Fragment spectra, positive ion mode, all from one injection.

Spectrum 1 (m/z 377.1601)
- Dominant (over 50%): 181.0498 [C9H9O4+],359.1499 [C20H23O6+ (H2O lost)]
- Major (15 to 50%): 74.0606,107.0496 [C7H7O+],117.0703 [C9H9+],131.0495 [C9H7O+],137.0603 [C8H9O2+],145.0651 [C10H9O+],167.0709 [C9H11O3+],177.0914 [C11H13O2+],205.0865 [C12H13O3+],360.1524,377.1562
- Minor (4 to 15%): 73.0292 [C3H5O2+],79.0550 [C6H7+],81.0706 [C6H9+],95.0497 [C6H7O+],103.0545 [C8H7+],105.0701 [C8H9+],109.0656 [C7H9O+],123.0446 [C7H7O2+],155.0709 [C8H11O3+],161.0600 [C10H9O2+],163.0758 [C10H11O2+],249.0926 [C17H13O2+],309.1149,341.1399 [C20H21O5+ (2 H2O lost)],359.1072
- Trace (up to 4%): 67.0550,70.0658,71.0497,75.0641,97.0654,135.1176,182.0534,193.0871
ID: C20H25O7+; most likely C20H24O7 as [M+H]+. No structure assigned. Retention time: 11.9 min.

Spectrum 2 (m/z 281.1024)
- Dominant (over 50%): 263.0923 [C14H15O5+ (H2O lost)]
- Major (15 to 50%): 81.0706 [C6H9+],131.0860 [C10H11+],159.0808 [C11H11O+],204.0779,263.1635,264.0964
- Minor (4 to 15%): 67.0550 [C5H7+],69.0705 [C5H9+],71.0499 [C4H7O+],79.0548 [C6H7+],91.0548 [C7H7+],93.0706 [C7H9+],95.0500 [C6H7O+],95.0865 [C7H11+],105.0711 [C8H9+],107.0860 [C8H11+],109.1016 [C8H13+],117.0701 [C9H9+],119.0858 [C9H11+],123.0811 [C8H11O+],125.0965 [C8H13O+],129.0701 [C10H9+],144.0571 [C10H8O+•],145.0647 [C10H9O+],145.1023 [C11H13+],157.0654 [C11H9O+],173.0603 [C11H9O2+],185.0600 [C12H9O2+ (C2H8O4 lost)],187.0755 [C12H11O2+ (C2H6O4 lost)],203.0700,217.0869 [C13H13O3+ (CH2O2 + H2O lost)],231.0647,235.0614 [C12H11O5+ (C2H6O lost)],245.1547
- Trace (up to 4%): 85.0655
ID: C14H17O6+; most likely C14H16O6 as [M+H]+. No structure assigned. Retention time: 12.0 min.
Structure candidates for C14H16O6 [M+H]+, most likely first: Zhepeiresinol, COc1cc(C2OCC3C(=O)OCC32)cc(OC)c1O, p=0.07; CC12OC3(C)C4C(=O)OC1C1(C)OC4(C)C3C(=O)OC21, p=0.04; none of these, p=0.89

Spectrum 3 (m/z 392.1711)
- Dominant (over 50%): 137.0601 [C8H9O2+],215.0707 [C13H11O3+],233.0814 [C13H13O4+],339.1237 [C20H19O5+ (2 H2O + NH3 lost)]
- Major (15 to 50%): 163.0758 [C10H11O2+],207.0654 [C11H11O4+],321.1127,340.1266
- Minor (4 to 15%): 107.0497 [C7H7O+],129.0702 [C10H9+],131.0497 [C9H7O+],138.0635,151.0394 [C8H7O3+],155.0500 [C11H7O+],167.1434 [C11H19O+],183.0450 [C12H7O2+],187.0756 [C12H11O2+],189.0551 [C11H9O3+],200.0475 [C12H8O3+•],216.0739,234.0845,236.1080,289.0854,297.1121,322.1166,357.1344 [C20H21O6+ (H2O + NH3 lost)]
- Trace (up to 4%): 103.0547,105.0701,149.0237,157.0651,196.0763,213.1024,237.1117,261.0914,358.1373
ID: C20H26NO7+; most likely C20H22O7 as [M+NH4]+. No structure assigned. Retention time: 12.1 min.
Structure candidates for C20H22O7 [M+NH4]+, most likely first: Hydroxymatairesinol, COc1cc(CC2C(=O)OCC2C(O)c2ccc(O)c(OC)c2)ccc1O, p=0.12; COc1cc(CC2COC(=O)C2C(O)c2ccc(O)c(OC)c2)ccc1O, p=0.05; none of these, p=0.83

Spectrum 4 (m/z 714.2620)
- Dominant (over 50%): 107.0498 [C7H7O+]
- Major (15 to 50%): 205.0712 [C8H13O6+]
- Minor (4 to 15%): 85.0295 [C4H5O2+],109.0294 [C6H5O2+],127.0394 [C6H7O3+],137.0598 [C8H9O2+],187.0610 [C8H11O5+],189.0533,349.1119
- Trace (up to 4%): 81.0342,108.0531,296.1924,409.2913,441.2444
ID: C32H44NO17+; most likely C32H40O17 as [M+NH4]+. No structure assigned. Retention time: 11.8 min.

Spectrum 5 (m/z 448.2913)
- Dominant (over 50%): 74.0609 [C3H8NO+],120.0660 [C4H10NO3+]
- Major (15 to 50%): 102.0556 [C4H8NO2+],125.0966 [C8H13O+],394.2599 [C22H36NO5+ (3 H2O lost)],395.2632,412.2705 [C22H38NO6+ (2 H2O lost)],413.2738,430.2811 [C22H40NO7+ (H2O lost)]
- Minor (4 to 15%): 56.0504 [C3H6N+],67.0551 [C5H7+],69.0707 [C5H9+],79.0551 [C6H7+],81.0706 [C6H9+],83.0499 [C5H7O+],83.0862 [C6H11+],93.0706 [C7H9+],95.0499 [C6H7O+],95.0863 [C7H11+],105.0704 [C8H9+],107.0863 [C8H11+],109.1016 [C8H13+],121.1017 [C9H13+],131.0860 [C10H11+],133.1017 [C10H13+],149.0968 [C10H13O+],275.2014,293.2116,376.2488,431.2838,448.2916 [C22H42NO8+ precursor]
- Trace (up to 4%): 119.0859,121.0690,145.1017,276.2053,286.1650
ID: Best ion formula, uncertain: C22H42NO8+. Retention time: 12.1 min.

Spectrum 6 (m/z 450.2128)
- Dominant (over 50%): 209.0813 [C11H13O4+]
- Major (15 to 50%): 121.0653 [C8H9O+],149.0602 [C9H9O2+],177.0552 [C10H9O3+],181.0860 [C10H13O3+],210.0848
- Minor (4 to 15%): 70.0659,91.0548 [C7H7+],93.0341 [C6H5O+],106.0420 [C7H6O+•],125.0605 [C7H9O2+],151.0394 [C8H7O3+],153.0915 [C9H13O2+],373.1289,405.1554 [C21H25O8+ (C2H7N lost)]
- Trace (up to 4%): 75.0445,85.0287,93.0707,103.0543,120.0807,134.0365,137.0598,139.0755,150.0637,178.0605,182.0898,349.2007,406.1595,410.1365
ID: C23H32NO8+; most likely C23H28O8 as [M+NH4]+. No structure assigned. Retention time: 11.9 min.

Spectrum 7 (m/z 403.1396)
- Dominant (over 50%): 181.0502 [C9H9O4+]
- Minor (4 to 15%): 84.0813,85.0291 [C4H5O2+],151.0395 [C8H7O3+],167.0707 [C9H11O3+],182.0538,207.1024 [C12H15O3+],403.1397 [C21H23O8+ precursor]
- Trace (up to 4%): 107.0495,137.0599,161.0600,171.0663,205.0870
ID: C21H23O8+; most likely C21H22O8 as [M+H]+. No structure assigned. Retention time: 11.9 min.

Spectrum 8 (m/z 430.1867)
- Dominant (over 50%): 131.0497 [C9H7O+],268.1339 [C17H18NO2+]
- Major (15 to 50%): 121.0653 [C8H9O+],269.1373
- Minor (4 to 15%): 85.0291 [C4H5O2+],103.0549 [C8H7+],132.0529
- Trace (up to 4%): 69.0344,93.0707,97.0291,127.0398
ID: C23H28NO7+; most likely C23H27NO7 as [M+H]+. No structure assigned. Likely class: Organooxygen compounds. Retention time: 12.1 min.
Structure candidates for C23H27NO7 [M+H]+, most likely first: O=C(C=Cc1ccccc1)NCCc1ccc(OC2OC(CO)C(O)C(O)C2O)cc1 (in silico), p=0.19; none of these, p=0.81

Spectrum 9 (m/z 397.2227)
- Dominant (over 50%): 235.1698 [C15H23O2+]
- Major (15 to 50%): 236.1732
- Minor (4 to 15%): 85.0291 [C4H5O2+],93.0704 [C7H9+],95.0862 [C7H11+],97.0290 [C5H5O2+],106.0503,107.0861 [C8H11+],121.1017 [C9H13+],133.1015 [C10H13+],135.0808 [C9H11O+],147.0810 [C10H11O+],159.1175 [C12H15+],161.0961 [C11H13O+],175.1487 [C13H19+],217.1592 [C15H21O+],380.2436,397.2247 [C21H33O7+ precursor]
- Trace (up to 4%): 60.0451,69.0342,105.0704,119.0858,121.0653,135.1172,175.1118,362.2326
ID: C21H33O7+; most likely C21H32O7 as [M+H]+. No structure assigned. Likely class: Prenol lipids. Retention time: 12.2 min.

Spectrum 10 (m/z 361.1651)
- Dominant (over 50%): 167.0708 [C9H11O3+],181.0865 [C10H13O3+],189.0916 [C12H13O2+]
- Major (15 to 50%): 107.0497 [C7H7O+],121.0653 [C8H9O+],129.0705 [C10H9+],157.0654 [C11H9O+],161.0601 [C10H9O2+],163.0759 [C10H11O2+],257.1174,285.1122,315.1237 [C18H19O5+ (C2H6O lost)],317.1390,343.1553 [C20H23O5+ (H2O lost)],361.1656 [C20H25O6+ precursor]
- Minor (4 to 15%): 91.0550 [C7H7+],93.0707 [C7H9+],137.0603 [C8H9O2+],151.0757 [C9H11O2+],153.0550 [C8H9O3+],161.0968 [C11H13O+],165.0910 [C10H13O2+],166.0629 [C9H10O3+•],168.0743,174.0681 [C11H10O2+•],175.0758 [C11H11O2+],177.0923 [C11H13O2+],182.0898,190.0941,197.0967 [C14H13O+],207.1023 [C12H15O3+],225.0915 [C15H13O2+],253.0862,283.0964,283.1331,318.1424
ID: The ion is C20H25O6+. Retention time: 11.9 min.

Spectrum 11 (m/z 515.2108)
- Dominant (over 50%): 515.2120 [C22H36NaO12+ precursor]
- Major (15 to 50%): 107.0498 [C7H7O+],247.0583 [C11H12NaO5+]
- Minor (4 to 15%): 149.0965 [C10H13O+],203.0529 [C6H12NaO6+],209.1543 [C13H21O2+],293.1369 [C14H22NaO5+],353.1580 [C16H26NaO7+],455.1896
- Trace (up to 4%): 69.0340,70.0658,85.0290 [C4H5O2+],86.0972,97.0290 [C5H5O2+],99.0447,103.0394 [C4H7O3+],108.0529,127.0395 [C6H7O3+],145.0501 [C6H9O4+],151.1123,163.0604,165.1281 [C11H17O+],185.0428,187.9700,191.1434 [C13H19O+],229.9666,249.1457,291.1566,292.1631,294.1392,303.0692,318.1789,354.1601,411.1994,412.2023,456.1927
ID: C22H36NaO12+; most likely C22H36O12 as [M+Na]+. No structure assigned. Retention time: 11.8 min.

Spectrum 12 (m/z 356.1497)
- Dominant (over 50%): 137.0601 [C8H9O2+]
- Major (15 to 50%): 151.0395 [C8H7O3+],215.0708 [C13H11O3+],321.1130 [C20H17O4+ (H2O + NH3 lost)],339.1235 [C20H19O5+ (NH3 lost)],356.1523 [C20H22NO5+ precursor]
- Minor (4 to 15%): 73.0293 [C3H5O2+],103.0550 [C8H7+],131.0498 [C9H7O+],155.0496 [C11H7O+],161.0605 [C10H9O2+],163.0756 [C10H11O2+],183.0452 [C12H7O2+],187.0757 [C12H11O2+],189.0546,200.0471,207.0656 [C11H11O4+],233.0791,257.0615,261.0921 [C18H13O2+ (C2H9NO3 lost)],263.0708 [C17H11O3+ (C3H11NO2 lost)],274.0632,289.0870 [C19H13O3+ (CH9NO2 lost)],306.0896,307.0973 [C19H15O4+ (CH7NO lost)]
- Trace (up to 4%): 89.0604,91.0549,105.0704,133.0653,172.0523,229.0647,246.0681,247.0759,265.0869,278.0937,283.1758
ID: Best ion formula, uncertain: C20H22NO5+. Retention time: 12.1 min.

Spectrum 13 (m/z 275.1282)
- Dominant (over 50%): 137.0601 [C8H9O2+],165.0915 [C10H13O2+],275.1289 [C16H19O4+ precursor]
- Major (15 to 50%): 81.0706 [C6H9+],105.0705 [C8H9+],109.0654 [C7H9O+],151.0758 [C9H11O2+],166.0948
- Minor (4 to 15%): 67.0550 [C5H7+],79.0550 [C6H7+],91.0550 [C7H7+],103.0550 [C8H7+],121.0657 [C8H9O+],123.0447 [C7H7O2+],133.1016 [C10H13+],135.0810 [C9H11O+],138.0639,147.1172 [C11H15+],150.0678,152.0835,232.1815
- Trace (up to 4%): 69.0705,93.0705,95.0611,95.0863,106.0739,107.0499,119.0860,120.0573,121.0291,131.0501,131.0860,133.0650,139.0756,145.1017,153.0914
ID: C16H19O4+; most likely C16H18O4 as [M+H]+. No structure assigned. Likely class: Stilbenes. Retention time: 11.9 min.

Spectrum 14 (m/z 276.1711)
- Dominant (over 50%): 95.0611 [C5H7N2+],232.1814 [C14H22N3+ (CO2 lost)]
- Major (15 to 50%): 150.1282 [C10H16N+],233.1850
- Minor (4 to 15%): 81.0706 [C6H9+],91.0548 [C7H7+],93.0706 [C7H9+],94.0660 [C6H8N+],95.0861 [C7H11+],107.0856 [C8H11+],119.0860 [C9H11+],121.0651 [C8H9O+],121.1014 [C9H13+],138.1283 [C9H16N+],161.0599 [C10H9O2+],188.1440 [C13H18N+ (C2H4N2O2 lost)],276.1699 [C15H22N3O2+ precursor]
- Trace (up to 4%): 67.0550,68.0501,70.0660,96.0643,99.0449,105.0704,106.0736,107.0496,109.1012,111.0807,133.0653,133.1016,134.1052,135.1171,149.0965,162.1029,203.0699,259.0858,259.1722
ID: The ion is C15H22N3O2+. Retention time: 12.0 min.
Structure candidates for C15H21N3O2 [M+H]+, most likely first: CCCCCc1cccn1C(Cc1cnc[nH]1)C(=O)O (in silico), p=0.12; none of these, p=0.88

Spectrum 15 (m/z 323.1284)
- Dominant (over 50%): 137.0601 [C8H9O2+],161.0602 [C10H9O2+],291.1022 [C19H15O3+ (CH4O lost)],323.1286 [C20H19O4+ precursor]
- Major (15 to 50%): 166.0869,199.0758 [C13H11O2+],203.0856,231.0811 [C17H11O+ (C3H8O3 lost)],248.0841 [C17H12O2+•],259.0757,263.1082 [C18H15O2+ (C2H4O2 lost)],292.1075
- Minor (4 to 15%): 81.0705 [C6H9+],93.0703 [C7H9+],95.0861 [C7H11+],105.0706 [C8H9+],109.0652 [C7H9O+],110.0970,133.0651 [C9H9O+],138.0637,138.0913,162.0634,202.0787,220.0885,232.0871,249.0879,260.0827,261.0898,264.1109,276.0791 [C18H12O3+•],277.0854,295.1329,305.1738,308.1050
- Trace (up to 4%): 91.0547,121.0653
ID: The ion is C20H19O4+. Retention time: 12.2 min.

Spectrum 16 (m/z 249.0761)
- Dominant (over 50%): 69.0344 [C4H5O+],85.0287 [C4H5O2+],117.0705 [C9H9+],131.0859 [C10H11+],145.0657 [C10H9O+],159.0808 [C11H11O+ (C2H2O4 lost)],173.0594,187.0758 [C12H11O2+ (CH2O3 lost)],189.0533,217.0501 [C12H9O4+ (CH4O lost)]
- Major (15 to 50%): 67.0549 [C5H7+],79.0546 [C6H7+],81.0339 [C5H5O+],81.0702 [C6H9+],87.0444 [C4H7O2+],91.0545 [C7H7+],93.0702 [C7H9+],95.0861,103.0543 [C8H7+],105.0703 [C8H9+],107.0857,115.0545 [C9H7+],119.0856 [C9H11+],127.0389 [C6H7O3+],129.0699 [C10H9+],133.1013 [C10H13+],159.0436,161.0954,172.0871,188.0806,189.0908,204.0780,209.1527,214.0971,232.1062,249.0724
ID: The ion is C13H13O5+. Retention time: 12.1 min.

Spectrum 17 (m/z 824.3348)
- Dominant (over 50%): 209.0813 [C11H13O4+]
- Major (15 to 50%): 149.0601 [C9H9O2+],167.0706 [C9H11O3+],181.0500 [C9H9O4+],191.0707 [C11H11O3+],417.1554 [C22H25O8+]
- Minor (4 to 15%): 93.0341 [C6H5O+],103.0548 [C8H7+],106.0418,121.0654 [C8H9O+],125.0601 [C7H9O2+],131.0496 [C9H7O+],153.0915 [C9H13O2+],161.0599 [C10H9O2+],163.0756 [C10H11O2+],177.0550 [C10H9O3+],181.0861 [C10H13O3+],192.0743,210.0845,263.0929 [C14H15O5+],418.1584
- Trace (up to 4%): 85.0290,91.0549,107.0496,137.0599,148.0523,168.0739,173.0603,187.0759,193.0862,205.0862,219.1026,233.0812,235.0973,267.1023,385.1285
ID: C39H54NO18+; most likely C39H50O18 as [M+NH4]+. No structure assigned. Likely class: Lignan glycosides. Retention time: 12.0 min.
Structure candidates for C39H50O18 [M+NH4]+, most likely first: COc1cc(C2OCC3C(c4cc(OC)c(OC(CO)C(O)c5cc(OC)c(OC6OC(CO)C(O)C(O)C6O)c(OC)c5)c(OC)c4)OCC23)cc(OC)c1O, p=0.09; COc1cc(C(O)C(CO)Oc2c(OC)cc(C3OCC4C(c5cc(OC)c(OC6OC(CO)C(O)C(O)C6O)c(OC)c5)OCC34)cc2OC)cc(OC)c1O, p=0.07; none of these, p=0.84

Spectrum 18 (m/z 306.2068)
- Dominant (over 50%): 288.1966 [C18H26NO2+ (H2O lost)],306.2070 [C18H28NO3+ precursor]
- Major (15 to 50%): 67.0550 [C5H7+],81.0706 [C6H9+],83.0862 [C6H11+],93.0706 [C7H9+],95.0861 [C7H11+],97.1019 [C7H13+],107.0864 [C8H11+],121.0656 [C8H9O+],125.0964 [C8H13O+],189.1124,219.1746 [C15H23O+ (C3H5NO2 lost)],261.1029,271.1698 [C18H23O2+ (H2O + NH3 lost)],289.1779
- Minor (4 to 15%): 55.0550 [C4H7+],69.0706 [C5H9+],71.0863 [C5H11+],79.0549 [C6H7+],91.0548 [C7H7+],95.0494 [C6H7O+],97.0654 [C6H9O+],105.0702 [C8H9+],107.0495 [C7H7O+],109.0652 [C7H9O+],109.1016 [C8H13+],119.0860 [C9H11+],121.1015 [C9H13+],133.1016 [C10H13+],135.0807 [C9H11O+],145.1012 [C11H13+],149.0232 [C8H5O3+],159.0809 [C11H11O+],220.1775,261.1858 [C17H25O2+ (CH3NO lost)]
ID: The ion is C18H28NO3+. Retention time: 12.1 min.

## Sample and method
Source: Cyrtopodium glutiniferum
Instrument: Q Exactive Plus
Preparation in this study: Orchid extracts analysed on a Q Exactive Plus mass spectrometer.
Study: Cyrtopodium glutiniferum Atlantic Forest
